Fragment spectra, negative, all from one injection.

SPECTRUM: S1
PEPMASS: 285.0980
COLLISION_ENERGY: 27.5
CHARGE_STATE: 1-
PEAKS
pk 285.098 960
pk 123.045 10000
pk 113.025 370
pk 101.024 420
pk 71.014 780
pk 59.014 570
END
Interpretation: Ion C13H17O7-, likely [M-H]- of C13H18O7; structure open.
Chance of each structure for C13H18O7 [M-H]-: OCC1OC(OCc2cccc(O)c2)C(O)C(O)C1O: 4%; Gastrodin, OCc1ccc(OC2OC(CO)C(O)C(O)C2O)cc1: 4%; OCc1cccc(OC2C(O)OC(CO)C(O)C2O)c1: 3%; not listed: 89%

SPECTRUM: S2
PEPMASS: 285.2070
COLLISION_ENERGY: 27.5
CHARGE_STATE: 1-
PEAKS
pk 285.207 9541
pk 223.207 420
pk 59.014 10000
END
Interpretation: Ion formula C16H29O4-; adduct and structure open.

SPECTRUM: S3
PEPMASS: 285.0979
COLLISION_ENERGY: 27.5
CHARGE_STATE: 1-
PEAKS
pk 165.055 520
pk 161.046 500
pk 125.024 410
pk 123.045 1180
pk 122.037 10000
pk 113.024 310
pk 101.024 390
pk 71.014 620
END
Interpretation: Assigned ions: 165.055 C9H9O3-, 123.045 C7H7O2-, 113.024 C5H5O3-, 101.024 C4H5O3-, 71.014 C3H3O2-. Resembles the [M-H]- spectrum of 2-(hydroxymethyl)-6-[4-hydroxy-2-(3-methylbut-2-enyl)phenoxy]oxane-3,4,5-triol (CC(C)=CCc1cc(O)ccc1OC1OC(CO)C(O)C(O)C1O, m/z 339.1449); the precursor differs by -C4H6. (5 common, 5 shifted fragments) Likely C13H18O7, observed as [M-H]-. The formula is firmer than the structure.

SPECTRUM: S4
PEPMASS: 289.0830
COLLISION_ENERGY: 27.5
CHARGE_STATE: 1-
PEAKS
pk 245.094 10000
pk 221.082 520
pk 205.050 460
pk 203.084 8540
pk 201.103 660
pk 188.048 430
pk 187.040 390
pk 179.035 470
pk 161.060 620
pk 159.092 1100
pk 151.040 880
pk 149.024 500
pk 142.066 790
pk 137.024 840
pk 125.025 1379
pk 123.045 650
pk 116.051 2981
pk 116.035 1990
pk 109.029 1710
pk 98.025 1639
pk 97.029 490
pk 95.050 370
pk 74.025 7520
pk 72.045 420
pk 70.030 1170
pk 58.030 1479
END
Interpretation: Main product ions: 245.094 C13H13N2O3-, 203.084 C11H11N2O2-. Ion C14H13N2O5-, likely [M-H]- of C14H14N2O5; structure open. Class: Carboxylic acids and derivatives.
Chance of each structure for C14H14N2O5 [M-H]-: Malonyltryptophan, O=C(O)CC(=O)NC(Cc1c[nH]c2ccccc12)C(=O)O: 16%; not listed: 84%

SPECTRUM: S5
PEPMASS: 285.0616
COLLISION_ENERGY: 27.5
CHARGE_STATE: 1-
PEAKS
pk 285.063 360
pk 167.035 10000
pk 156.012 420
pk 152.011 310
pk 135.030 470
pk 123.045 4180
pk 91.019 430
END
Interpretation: Ion C12H13O8-, likely [M-H]- of C12H14O8; structure open. Class: Benzene and substituted derivatives.
Chance of each structure for C12H14O8 [M-H]-: COc1cc(C(=O)OC(C(=O)O)C(O)CO)ccc1O (in silico): 10%; not listed: 90%

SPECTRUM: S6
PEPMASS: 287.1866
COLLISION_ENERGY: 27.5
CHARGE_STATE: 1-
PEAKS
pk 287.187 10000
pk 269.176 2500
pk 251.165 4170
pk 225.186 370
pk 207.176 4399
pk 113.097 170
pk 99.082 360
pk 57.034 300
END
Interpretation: Ion C15H27O5-, likely [M-H]- of C15H28O5; structure open. Class: Fatty Acyls.
Chance of each structure for C15H28O5 [M-H]-: 7-hydroxypentadecanedioic acid, O=C(O)CCCCCCCC(O)CCCCCC(=O)O: 28%; 8-hydroxypentadecanedioic acid, O=C(O)CCCCCCC(O)CCCCCCC(=O)O: 6%; 6-Hydroxypentadecanedioic acid, O=C(O)CCCCCCCCC(O)CCCCC(=O)O: 5%; CCCCCC(O)CCC1C(O)CC(O)C1CC(=O)O: 5%; not listed: 56%

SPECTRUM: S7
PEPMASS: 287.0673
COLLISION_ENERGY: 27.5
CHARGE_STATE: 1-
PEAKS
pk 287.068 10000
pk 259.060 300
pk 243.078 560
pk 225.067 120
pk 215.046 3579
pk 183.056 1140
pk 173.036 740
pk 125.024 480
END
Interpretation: Fragments: 243.078 C13H11N2O3-, 215.046 C11H7N2O3-, 183.056 C11H7N2O-, 173.036 C9H5N2O2-. Tentative composition C14H11N2O5-.

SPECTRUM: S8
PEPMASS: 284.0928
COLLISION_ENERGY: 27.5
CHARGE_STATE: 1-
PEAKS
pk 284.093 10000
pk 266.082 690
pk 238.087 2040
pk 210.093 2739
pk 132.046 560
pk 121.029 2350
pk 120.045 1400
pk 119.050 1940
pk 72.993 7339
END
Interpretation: Ion formula C16H14NO4-; adduct and structure open. Class: Benzene and substituted derivatives.

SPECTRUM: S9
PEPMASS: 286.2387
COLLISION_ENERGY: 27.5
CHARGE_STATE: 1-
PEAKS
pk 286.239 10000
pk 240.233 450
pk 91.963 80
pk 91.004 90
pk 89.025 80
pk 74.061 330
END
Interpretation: Ion formula C16H32NO3-; adduct and structure open.

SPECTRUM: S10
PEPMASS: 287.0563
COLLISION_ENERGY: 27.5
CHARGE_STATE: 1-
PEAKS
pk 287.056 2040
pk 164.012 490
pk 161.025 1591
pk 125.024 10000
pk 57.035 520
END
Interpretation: Fragments: 161.025 C9H5O3-, 125.024 C6H5O3-, 57.035 C3H5O-. Level 3: related to the [M-H]- ion of 2-(2,6-dihydroxyphenyl)-3,5,7-trihydroxy-2,3-dihydrochromen-4-one, O=C1c2c(O)cc(O)cc2OC(c2c(O)cccc2O)C1O, with -O (-15.9949 Da). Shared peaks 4, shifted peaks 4. Formula C15H12O6, [M-H]-. The link is tentative.

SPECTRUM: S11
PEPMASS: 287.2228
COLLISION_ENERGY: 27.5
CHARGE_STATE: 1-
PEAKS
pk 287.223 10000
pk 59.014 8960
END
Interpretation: Ion formula C16H31O4-; adduct and structure open. Class: Fatty Acyls.

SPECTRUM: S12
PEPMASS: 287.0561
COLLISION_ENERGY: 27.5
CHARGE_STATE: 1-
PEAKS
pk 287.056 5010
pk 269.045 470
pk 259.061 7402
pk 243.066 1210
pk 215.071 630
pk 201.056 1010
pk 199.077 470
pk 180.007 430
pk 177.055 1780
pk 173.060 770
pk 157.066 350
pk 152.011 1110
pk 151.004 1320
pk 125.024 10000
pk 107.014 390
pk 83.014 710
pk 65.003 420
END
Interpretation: Losses: CO (carbon monoxide) to 259.061. [M-H]-, C15H12O6, O=C1c2c(O)cc(O)cc2OC(c2ccc(O)cc2)C1O, Dihydrokaempferol [level 2] The spectrum does not separate it from Maesopsin (O=C1c2c(O)cc(O)cc2OC1(O)Cc1ccc(O)cc1). (Flavonoids).

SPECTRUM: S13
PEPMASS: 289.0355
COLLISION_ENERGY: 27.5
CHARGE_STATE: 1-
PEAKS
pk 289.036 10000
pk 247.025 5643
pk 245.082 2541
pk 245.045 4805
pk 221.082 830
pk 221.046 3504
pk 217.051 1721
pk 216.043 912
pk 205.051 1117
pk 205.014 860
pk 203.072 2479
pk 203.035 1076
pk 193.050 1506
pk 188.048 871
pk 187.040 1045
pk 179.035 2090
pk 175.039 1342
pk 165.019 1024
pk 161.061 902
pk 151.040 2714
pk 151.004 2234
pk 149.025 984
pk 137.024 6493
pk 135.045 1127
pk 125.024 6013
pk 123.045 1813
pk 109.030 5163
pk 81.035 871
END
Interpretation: Ion C14H9O7-, likely [M-H]- of C14H10O7; structure open.
Chance of each structure for C14H10O7 [M-H]-: 2-(3,4-dihydroxyphenyl)-2,4,6-trihydroxy-1-benzofuran-3-one, O=C1c2c(O)cc(O)cc2OC1(O)c1ccc(O)c(O)c1: 13%; not listed: 87%

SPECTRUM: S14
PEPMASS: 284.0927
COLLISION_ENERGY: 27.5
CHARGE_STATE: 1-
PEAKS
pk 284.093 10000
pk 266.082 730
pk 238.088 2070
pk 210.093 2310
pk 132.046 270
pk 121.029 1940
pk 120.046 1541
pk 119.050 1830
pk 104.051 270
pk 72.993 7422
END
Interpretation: Fragments: 238.088 C15H12NO2-, 210.093 C14H12NO-, 72.993 C2HO3-. Ion formula C16H14NO4-; adduct and structure open. Class: Benzene and substituted derivatives.

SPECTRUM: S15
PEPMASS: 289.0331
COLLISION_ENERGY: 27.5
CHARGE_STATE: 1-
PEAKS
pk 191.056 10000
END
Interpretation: Ion C7H14O10P-, likely [M-H]- of C7H15O10P; structure open. Class: Organooxygen compounds.
Chance of each structure for C7H15O10P [M-H]-: O=C(O)C(O)CC(O)C(O)C(O)COP(=O)(O)O (in silico): 14%; CC(O)(C(=O)O)C(O)C(O)C(O)COP(=O)(O)O (in silico): 7%; not listed: 79%

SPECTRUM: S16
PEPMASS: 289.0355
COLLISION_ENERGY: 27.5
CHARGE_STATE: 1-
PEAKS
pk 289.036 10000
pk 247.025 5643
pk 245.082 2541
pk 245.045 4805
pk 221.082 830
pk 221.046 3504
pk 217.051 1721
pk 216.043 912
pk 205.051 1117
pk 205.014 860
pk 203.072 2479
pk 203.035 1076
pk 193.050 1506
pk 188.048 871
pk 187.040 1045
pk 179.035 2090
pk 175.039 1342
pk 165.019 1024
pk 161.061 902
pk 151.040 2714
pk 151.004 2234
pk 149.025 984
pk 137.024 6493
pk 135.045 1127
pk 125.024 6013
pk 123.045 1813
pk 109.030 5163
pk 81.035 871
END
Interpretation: Peaks explained: 137.024 C7H5O3-, 125.024 C6H5O3-. Ion C14H9O7-, likely [M-H]- of C14H10O7; structure open.
Chance of each structure for C14H10O7 [M-H]-: 2-(3,4-dihydroxyphenyl)-2,4,6-trihydroxy-1-benzofuran-3-one, O=C1c2c(O)cc(O)cc2OC1(O)c1ccc(O)c(O)c1: 13%; not listed: 87%

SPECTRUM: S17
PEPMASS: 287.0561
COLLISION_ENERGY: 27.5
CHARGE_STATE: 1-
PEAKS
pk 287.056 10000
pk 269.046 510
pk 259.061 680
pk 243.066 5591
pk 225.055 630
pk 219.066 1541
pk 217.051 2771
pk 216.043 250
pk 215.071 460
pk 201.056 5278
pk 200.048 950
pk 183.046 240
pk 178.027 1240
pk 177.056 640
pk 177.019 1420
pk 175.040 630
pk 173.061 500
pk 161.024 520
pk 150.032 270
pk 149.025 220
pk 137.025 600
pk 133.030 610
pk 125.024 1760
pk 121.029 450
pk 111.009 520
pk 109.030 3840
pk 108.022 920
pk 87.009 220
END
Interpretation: Ion C15H11O6-, likely [M-H]- of C15H12O6; structure open.
Chance of each structure for C15H12O6 [M-H]-: 2-(3,4-dihydroxyphenyl)-2H-chromene-3,5,7-triol, OC1=Cc2c(O)cc(O)cc2OC1c1ccc(O)c(O)c1: 11%; not listed: 89%

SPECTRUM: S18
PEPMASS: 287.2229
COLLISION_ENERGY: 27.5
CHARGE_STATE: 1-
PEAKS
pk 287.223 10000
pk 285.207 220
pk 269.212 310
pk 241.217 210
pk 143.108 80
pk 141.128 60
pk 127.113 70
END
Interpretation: Ion formula C16H31O4-; adduct and structure open. Class: Fatty Acyls.

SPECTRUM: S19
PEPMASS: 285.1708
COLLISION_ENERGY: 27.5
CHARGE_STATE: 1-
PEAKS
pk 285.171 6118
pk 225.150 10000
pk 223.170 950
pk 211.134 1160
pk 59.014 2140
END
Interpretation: Main product ions: 225.150 C13H21O3-, 223.170 C14H23O2-, 211.134 C12H19O3-, 59.014 C2H3O2-. Ion formula C15H25O5-; adduct and structure open.

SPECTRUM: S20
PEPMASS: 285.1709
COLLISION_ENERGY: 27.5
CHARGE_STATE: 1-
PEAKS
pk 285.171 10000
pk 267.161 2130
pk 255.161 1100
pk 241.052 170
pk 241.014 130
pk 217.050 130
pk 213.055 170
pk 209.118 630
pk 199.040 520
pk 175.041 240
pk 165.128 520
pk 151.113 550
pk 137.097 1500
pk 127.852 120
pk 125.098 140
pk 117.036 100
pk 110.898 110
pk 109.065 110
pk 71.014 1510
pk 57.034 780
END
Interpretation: Ion C15H25O5-, likely [M-H]- of C15H26O5; structure open.

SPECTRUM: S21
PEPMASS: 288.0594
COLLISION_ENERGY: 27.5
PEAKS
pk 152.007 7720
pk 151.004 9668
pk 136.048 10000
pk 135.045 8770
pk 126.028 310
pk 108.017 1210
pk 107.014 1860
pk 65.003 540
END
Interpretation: Unknown.

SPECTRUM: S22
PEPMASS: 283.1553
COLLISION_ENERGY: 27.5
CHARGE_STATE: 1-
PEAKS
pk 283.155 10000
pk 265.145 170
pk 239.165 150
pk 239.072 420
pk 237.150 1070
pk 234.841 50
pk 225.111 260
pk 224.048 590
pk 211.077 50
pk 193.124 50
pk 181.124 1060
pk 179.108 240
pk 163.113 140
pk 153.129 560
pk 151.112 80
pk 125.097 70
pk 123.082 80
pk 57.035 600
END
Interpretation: Ion formula C15H23O5-; adduct and structure open. Class: Prenol lipids.

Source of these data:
Organism listed for the study: Taxus wallichiana var. chinensis
Mass spectrometer: Q Exactive
Title: Reference metabolome of Taxus wallichiana var. chinensis, several tissues, redundant spectra removed
